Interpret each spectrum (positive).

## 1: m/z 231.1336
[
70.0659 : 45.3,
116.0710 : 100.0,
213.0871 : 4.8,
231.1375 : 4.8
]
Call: Assigned ions: 116.0710 C5H10NO2+, 70.0659 C4H8N+. Composition C10H19N2O4+; not identified further. (p = 1.00). Elutes at 9.6 min.

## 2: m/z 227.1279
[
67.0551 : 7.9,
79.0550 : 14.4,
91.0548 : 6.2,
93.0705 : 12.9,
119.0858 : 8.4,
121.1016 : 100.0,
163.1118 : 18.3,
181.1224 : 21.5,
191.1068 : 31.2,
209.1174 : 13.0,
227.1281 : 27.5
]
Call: Main product ions: 191.1068 C12H15O2+, 121.1016 C9H13+. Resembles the [M+H]+ spectrum of 2-Methyl-3-methoxy-4-phenylbutyric acid (COC(Cc1ccccc1)C(C)C(=O)O, m/z 209.1172); the precursor differs by +H2O. Ion formula C12H19O4+. Most simply water added: a hydrated form, or a less dehydrated ion of the same compound, position undetermined. The link is tentative. Elutes at 9.6 min.

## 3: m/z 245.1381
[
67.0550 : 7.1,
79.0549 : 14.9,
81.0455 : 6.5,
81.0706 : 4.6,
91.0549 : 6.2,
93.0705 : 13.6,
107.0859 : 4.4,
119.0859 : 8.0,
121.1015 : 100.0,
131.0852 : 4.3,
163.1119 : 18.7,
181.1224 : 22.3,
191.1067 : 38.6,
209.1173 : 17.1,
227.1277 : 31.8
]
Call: Peaks explained: 227.1277 C12H19O4+, 191.1067 C12H15O2+, 181.1224 C11H17O2+, 121.1015 C9H13+. Ion C12H21O5+, likely [M+H]+ of C12H20O5; structure open. (p = 0.96). Elutes at 9.6 min.

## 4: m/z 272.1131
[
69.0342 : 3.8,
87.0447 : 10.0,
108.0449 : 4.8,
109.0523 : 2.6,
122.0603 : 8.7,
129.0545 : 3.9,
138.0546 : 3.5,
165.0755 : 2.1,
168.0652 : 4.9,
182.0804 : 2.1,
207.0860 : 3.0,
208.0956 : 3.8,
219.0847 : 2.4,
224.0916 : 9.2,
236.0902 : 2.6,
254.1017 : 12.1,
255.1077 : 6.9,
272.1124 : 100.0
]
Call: Peaks explained: 254.1017 C12H16NO5+, 224.0916 C11H14NO4+, 122.0603 C7H8NO+, 87.0447 C4H7O2+. Ion formula probably C12H18NO6+. (p = 0.71). Elutes at 9.7 min.

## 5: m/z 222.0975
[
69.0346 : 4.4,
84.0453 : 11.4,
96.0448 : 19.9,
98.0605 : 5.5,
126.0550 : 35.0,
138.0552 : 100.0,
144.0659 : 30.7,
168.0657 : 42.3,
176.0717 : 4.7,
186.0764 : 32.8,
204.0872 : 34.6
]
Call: Assigned ions: 204.0872 C8H14NO5+, 168.0657 C8H10NO3+, 138.0552 C7H8NO2+, 126.0550 C6H8NO2+. Level 2: N-acetylglucosamine | C8H15NO6 | [M+H]+ | C1(O)C(CO)OC(O)C(N=C(C)O)C1O Alternative with the same formula: N-Acetyl-D-Mannosamine (CC(O)=NC(C=O)C(O)C(O)C(O)CO). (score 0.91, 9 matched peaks). Elutes at 9.8 min.

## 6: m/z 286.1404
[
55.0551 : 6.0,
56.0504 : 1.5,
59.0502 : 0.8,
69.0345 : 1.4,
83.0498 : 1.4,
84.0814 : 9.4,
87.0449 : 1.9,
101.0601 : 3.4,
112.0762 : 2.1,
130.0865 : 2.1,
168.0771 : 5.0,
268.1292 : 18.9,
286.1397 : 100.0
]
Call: Fragment formulas: 268.1292 C12H18N3O4+, 168.0771 C7H10N3O2+, 112.0762 C6H10NO+, 101.0601 C5H9O2+, 84.0814 C5H10N+, 55.0551 C4H7+. Composition C12H20N3O5+; not identified further. (p = 0.97). Elutes at 10.0 min.

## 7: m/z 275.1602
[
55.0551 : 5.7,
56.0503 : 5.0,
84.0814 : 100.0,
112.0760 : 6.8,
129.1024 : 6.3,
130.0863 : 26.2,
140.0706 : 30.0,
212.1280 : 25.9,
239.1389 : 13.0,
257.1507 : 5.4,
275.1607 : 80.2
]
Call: Fragment formulas: 212.1280 C11H18NO3+, 140.0706 C7H10NO2+, 130.0863 C6H12NO2+, 84.0814 C5H10N+. Ion C12H23N2O5+, likely [M+H]+ of C12H22N2O5; structure open. (p = 0.97). Elutes at 10.2 min.

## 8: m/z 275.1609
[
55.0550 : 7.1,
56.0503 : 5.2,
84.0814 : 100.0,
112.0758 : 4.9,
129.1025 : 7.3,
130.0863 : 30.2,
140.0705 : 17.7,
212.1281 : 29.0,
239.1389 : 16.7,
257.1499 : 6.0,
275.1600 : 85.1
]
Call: Ion C12H23N2O5+, likely [M+H]+ of C12H22N2O5; structure open. (p = 0.98). Elutes at 10.4 min.

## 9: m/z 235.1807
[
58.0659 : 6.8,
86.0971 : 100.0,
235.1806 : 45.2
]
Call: Main product ions: 86.0971 C5H12N+, 58.0659 C3H8N+. Ion C14H23N2O+, likely [M+H]+ of C14H22N2O; structure open. (p = 0.99). Elutes at 10.6 min.

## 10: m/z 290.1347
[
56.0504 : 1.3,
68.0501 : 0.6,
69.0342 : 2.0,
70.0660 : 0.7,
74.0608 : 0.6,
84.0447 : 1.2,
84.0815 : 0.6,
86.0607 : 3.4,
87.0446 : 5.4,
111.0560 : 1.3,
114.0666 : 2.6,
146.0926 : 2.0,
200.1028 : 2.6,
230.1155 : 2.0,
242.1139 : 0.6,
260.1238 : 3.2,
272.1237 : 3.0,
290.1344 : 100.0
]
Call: Main product ions: 87.0446 C4H7O2+, 86.0607 C4H8NO+. Ion formula probably C11H20N3O6+. (p = 0.59). Elutes at 10.7 min.

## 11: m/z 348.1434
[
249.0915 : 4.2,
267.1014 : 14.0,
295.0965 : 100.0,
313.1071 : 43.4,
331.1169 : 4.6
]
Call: Assigned ions: 313.1071 C18H17O5+, 295.0965 C18H15O4+. Ion C18H22NO6+, likely [M+NH4]+ of C18H18O6; structure open. (p = 0.97). Elutes at 10.8 min.
Possible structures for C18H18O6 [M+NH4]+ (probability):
- O=C(O)CCc1ccc(O)c(-c2cc(CCC(=O)O)ccc2O)c1: 0.09
- 2,2-bis(3-hydroxyphenyl)hexanedioic acid, O=C(O)CCCC(C(=O)O)(c1cccc(O)c1)c1cccc(O)c1: 0.04
- O=C(O)CCc1cccc(O)c1-c1c(O)cccc1CCC(=O)O (in silico): 0.03
- other: 0.84

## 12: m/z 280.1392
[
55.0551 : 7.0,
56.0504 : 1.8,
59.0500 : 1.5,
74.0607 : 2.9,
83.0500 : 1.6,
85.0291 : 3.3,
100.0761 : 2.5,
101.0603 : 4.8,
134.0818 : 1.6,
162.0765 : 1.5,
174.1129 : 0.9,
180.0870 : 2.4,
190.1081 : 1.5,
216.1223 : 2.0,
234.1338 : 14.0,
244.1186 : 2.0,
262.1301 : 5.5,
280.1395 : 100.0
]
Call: Fragments: 234.1338 C10H20NO5+, 55.0551 C4H7+. Ion C11H22NO7+, likely [M+H]+ of C11H21NO7; structure open. (p = 0.98). Elutes at 10.9 min.

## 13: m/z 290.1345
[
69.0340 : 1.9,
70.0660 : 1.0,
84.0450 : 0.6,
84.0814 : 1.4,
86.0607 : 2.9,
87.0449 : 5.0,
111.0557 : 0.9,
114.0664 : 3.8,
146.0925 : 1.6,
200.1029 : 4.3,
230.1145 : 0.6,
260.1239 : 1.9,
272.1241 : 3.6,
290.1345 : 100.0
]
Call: Ion formula probably C11H20N3O6+. (p = 0.53). Elutes at 10.9 min.

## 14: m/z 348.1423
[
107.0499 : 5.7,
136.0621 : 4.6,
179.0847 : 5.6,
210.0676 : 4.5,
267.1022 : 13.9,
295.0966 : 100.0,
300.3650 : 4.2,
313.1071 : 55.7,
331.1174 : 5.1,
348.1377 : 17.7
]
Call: Fragment formulas: 313.1071 C18H17O5+, 295.0966 C18H15O4+. Ion C18H22NO6+, likely [M+NH4]+ of C18H18O6; structure open. (p = 0.94). Elutes at 11.0 min.
Possible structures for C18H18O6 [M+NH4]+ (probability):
- O=C(O)CCc1ccc(O)c(-c2cc(CCC(=O)O)ccc2O)c1: 0.09
- 2,2-bis(3-hydroxyphenyl)hexanedioic acid, O=C(O)CCCC(C(=O)O)(c1cccc(O)c1)c1cccc(O)c1: 0.04
- O=C(O)CCc1cccc(O)c1-c1c(O)cccc1CCC(=O)O (in silico): 0.03
- other: 0.84

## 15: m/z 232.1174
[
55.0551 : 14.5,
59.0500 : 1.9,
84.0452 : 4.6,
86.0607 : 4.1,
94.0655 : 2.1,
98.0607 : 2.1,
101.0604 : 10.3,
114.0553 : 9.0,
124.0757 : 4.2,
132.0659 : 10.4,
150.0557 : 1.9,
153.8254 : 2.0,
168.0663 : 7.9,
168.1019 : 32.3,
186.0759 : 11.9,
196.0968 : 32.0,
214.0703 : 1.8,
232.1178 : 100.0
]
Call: Main product ions: 196.0968 C10H14NO3+, 168.1019 C9H14NO2+, 55.0551 C4H7+. Ion C10H18NO5+, likely [M+H]+ of C10H17NO5; structure open. (p = 0.97). Elutes at 11.1 min.
Possible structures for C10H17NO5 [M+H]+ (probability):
- O=C(O)CCCCN1CC(O)CC1C(=O)O (in silico): 0.17
- O=C(O)CCCCN1CC(=O)C(O)C1CO: 0.04
- other: 0.79

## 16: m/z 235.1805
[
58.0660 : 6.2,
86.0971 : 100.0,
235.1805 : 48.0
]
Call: Main product ions: 86.0971 C5H12N+, 58.0660 C3H8N+. Ion C14H23N2O+, likely [M+H]+ of C14H22N2O; structure open. (p = 0.99). Elutes at 11.2 min.

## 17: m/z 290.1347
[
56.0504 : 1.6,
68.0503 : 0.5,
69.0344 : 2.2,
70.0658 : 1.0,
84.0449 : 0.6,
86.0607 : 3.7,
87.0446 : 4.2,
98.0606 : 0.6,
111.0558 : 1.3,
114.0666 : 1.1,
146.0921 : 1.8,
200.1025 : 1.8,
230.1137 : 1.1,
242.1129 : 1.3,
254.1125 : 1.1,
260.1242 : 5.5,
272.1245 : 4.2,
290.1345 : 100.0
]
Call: Fragments: 272.1245 C11H18N3O5+, 260.1242 C10H18N3O5+, 146.0921 C5H12N3O2+, 87.0446 C4H7O2+, 86.0607 C4H8NO+, 69.0344 C4H5O+. Ion formula probably C11H20N3O6+. (p = 0.59). Elutes at 11.3 min.

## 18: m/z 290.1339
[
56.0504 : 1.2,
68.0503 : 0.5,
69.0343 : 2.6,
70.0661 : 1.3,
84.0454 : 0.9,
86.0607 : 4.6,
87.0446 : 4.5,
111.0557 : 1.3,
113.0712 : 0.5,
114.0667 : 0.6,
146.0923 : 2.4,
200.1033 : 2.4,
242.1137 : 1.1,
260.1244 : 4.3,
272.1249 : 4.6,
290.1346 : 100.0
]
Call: Fragment formulas: 272.1249 C11H18N3O5+, 87.0446 C4H7O2+, 86.0607 C4H8NO+. Composition C11H20N3O6+; not identified further. (p = 0.98). Elutes at 11.3 min.

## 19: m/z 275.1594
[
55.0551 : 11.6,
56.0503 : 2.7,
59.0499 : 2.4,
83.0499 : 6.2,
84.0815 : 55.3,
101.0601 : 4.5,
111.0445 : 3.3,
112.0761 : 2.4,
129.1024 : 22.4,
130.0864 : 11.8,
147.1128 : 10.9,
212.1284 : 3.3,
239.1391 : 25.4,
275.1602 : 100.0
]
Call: Peaks explained: 239.1391 C12H19N2O3+, 84.0815 C5H10N+. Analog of C4:0 N-Acyl Lysine (CCCC(=O)NCCCCC(N)C(=O)O); mass difference +58.0055, +C2H2O2. Likely C12H22N2O5, observed as [M+H]+. The scaffold is a hypothesis. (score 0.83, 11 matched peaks). Elutes at 11.8 min.

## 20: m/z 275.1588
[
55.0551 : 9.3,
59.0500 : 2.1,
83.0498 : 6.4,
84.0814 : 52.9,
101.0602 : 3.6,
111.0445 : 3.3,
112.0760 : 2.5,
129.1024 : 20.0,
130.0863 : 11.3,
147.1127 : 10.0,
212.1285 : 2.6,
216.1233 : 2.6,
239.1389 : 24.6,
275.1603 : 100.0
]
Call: Ion C12H23N2O5+, likely [M+H]+ of C12H22N2O5; structure open. Likely class: Carboxylic acids and derivatives. (p = 0.95). Elutes at 11.9 min.
Possible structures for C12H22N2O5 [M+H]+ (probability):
- 6-amino-2-(5-carboxypentanoylamino)hexanoic acid, NCCCCC(NC(=O)CCCCC(=O)O)C(=O)O (in silico): 0.16
- other: 0.84

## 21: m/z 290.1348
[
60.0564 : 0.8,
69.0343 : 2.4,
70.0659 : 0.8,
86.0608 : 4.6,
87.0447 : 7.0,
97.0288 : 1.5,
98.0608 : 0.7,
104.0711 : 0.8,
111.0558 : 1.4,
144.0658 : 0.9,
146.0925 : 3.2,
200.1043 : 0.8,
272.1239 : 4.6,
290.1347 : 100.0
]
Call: Main product ions: 272.1239 C11H18N3O5+, 87.0447 C4H7O2+, 86.0608 C4H8NO+. Composition C11H20N3O6+; not identified further. (p = 0.98). Elutes at 12.0 min.

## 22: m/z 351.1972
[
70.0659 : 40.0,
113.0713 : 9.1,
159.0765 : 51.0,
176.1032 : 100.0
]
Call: Fragments: 176.1032 C6H14N3O3+, 159.0765 C6H11N2O3+. Composition C12H27N6O6+; not identified further. (p = 1.00). Elutes at 12.2 min.

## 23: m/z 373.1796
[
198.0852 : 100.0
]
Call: Composition C12H26N6NaO6+; not identified further. (p = 0.96). Elutes at 12.3 min.

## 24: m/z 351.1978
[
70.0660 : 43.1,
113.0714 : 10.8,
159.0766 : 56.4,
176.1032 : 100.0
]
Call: Fragments: 176.1032 C6H14N3O3+, 159.0766 C6H11N2O3+, 70.0660 C4H8N+. Composition C12H27N6O6+; not identified further. (p = 1.00). Elutes at 12.4 min.

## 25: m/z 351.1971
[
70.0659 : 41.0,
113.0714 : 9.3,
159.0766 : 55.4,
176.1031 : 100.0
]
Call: Assigned ions: 176.1031 C6H14N3O3+, 159.0766 C6H11N2O3+, 70.0659 C4H8N+. Composition C12H27N6O6+; not identified further. (p = 1.00). Elutes at 12.4 min.

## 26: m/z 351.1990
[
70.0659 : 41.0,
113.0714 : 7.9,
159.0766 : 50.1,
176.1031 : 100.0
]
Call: Composition C12H27N6O6+; not identified further. (p = 1.00). Elutes at 12.5 min.

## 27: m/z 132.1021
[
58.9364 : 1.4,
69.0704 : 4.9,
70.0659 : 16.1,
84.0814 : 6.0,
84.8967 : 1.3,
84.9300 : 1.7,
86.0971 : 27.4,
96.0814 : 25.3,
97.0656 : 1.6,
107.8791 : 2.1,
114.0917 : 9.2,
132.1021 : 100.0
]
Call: Ion C6H14NO2+, likely [M+H]+ of C6H13NO2; structure open. (p = 0.96). Elutes at 18.8 min.
Possible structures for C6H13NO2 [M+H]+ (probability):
- Leucine, CC(C)CC(N)C(=O)O: 0.12
- 3-iminohexane-2,5-diol, CC(O)CC(=N)C(C)O: 0.05
- Aminocaproic acid, NCCCCCC(=O)O: 0.04
- 2-amino-5-hydroxyhexan-3-one, CC(O)CC(=O)C(C)N: 0.04
- other: 0.75

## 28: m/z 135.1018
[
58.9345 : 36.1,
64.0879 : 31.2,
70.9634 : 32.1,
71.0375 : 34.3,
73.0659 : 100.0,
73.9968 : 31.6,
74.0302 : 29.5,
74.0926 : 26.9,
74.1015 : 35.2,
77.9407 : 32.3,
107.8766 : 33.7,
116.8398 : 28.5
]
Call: Unknown. Elutes at 19.9 min.

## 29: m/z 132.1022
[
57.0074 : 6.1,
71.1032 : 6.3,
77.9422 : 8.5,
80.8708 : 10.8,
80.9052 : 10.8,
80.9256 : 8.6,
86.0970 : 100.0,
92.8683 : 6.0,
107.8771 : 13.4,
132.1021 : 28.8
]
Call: Ion C6H14NO2+, likely [M+H]+ of C6H13NO2; structure open. (p = 0.95). Elutes at 22.7 min.
Possible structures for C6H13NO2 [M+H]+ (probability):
- Isoleucine, CCC(C)C(N)C(=O)O: 0.27
- Leucine, CC(C)CC(N)C(=O)O: 0.04
- other: 0.69

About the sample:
Sample origin: Homo sapiens
Acquired on: Thermo Q Exactive HF hybrid Orbitrap
Run details: material: feces; clinical group: peanut allergic; allergic infant: Allergic 8 yrs; chromatography: HILIC; SeQuant ZIC-pHILIC (150 x 2.1 mm,5um)
Data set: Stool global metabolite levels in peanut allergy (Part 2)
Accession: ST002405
